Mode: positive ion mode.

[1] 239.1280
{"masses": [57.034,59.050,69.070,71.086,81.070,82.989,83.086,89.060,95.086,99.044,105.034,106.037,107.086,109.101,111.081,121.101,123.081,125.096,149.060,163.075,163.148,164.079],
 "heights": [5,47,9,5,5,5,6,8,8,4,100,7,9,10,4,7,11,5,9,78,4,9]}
Ion C13H19O4+, likely [M+H]+ of C13H18O4; structure open. Estimated probability 0.96. Retention time: 252 s.
Ranked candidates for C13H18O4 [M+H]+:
- 1-(2-hydroxypropoxy)propan-2-yl benzoate, CC(O)COCC(C)OC(=O)c1ccccc1: 0.10
- not listed: 0.90
Assigned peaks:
- 57.034 = C3H5O+
- 59.050 = C3H7O+
- 69.070 = C5H9+
- 71.086 = C5H11+
- 81.070 = C6H9+
- 83.086 = C6H11+
- 89.060 = C4H9O2+
- 95.086 = C7H11+
- 99.044 = C5H7O2+
- 105.034 = C7H5O+
- 107.086 = C8H11+
- 109.101 = C8H13+
- 111.081 = C7H11O+
- 121.101 = C9H13+
- 123.081 = C8H11O+
- 125.096 = C8H13O+
- 149.060 = C9H9O2+
- 163.075 = C10H11O2+

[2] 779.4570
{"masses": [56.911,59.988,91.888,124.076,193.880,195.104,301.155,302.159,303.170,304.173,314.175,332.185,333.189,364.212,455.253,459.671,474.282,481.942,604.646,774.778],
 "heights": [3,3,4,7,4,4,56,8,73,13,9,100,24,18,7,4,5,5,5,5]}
Not annotated. Retention time: 264 s.
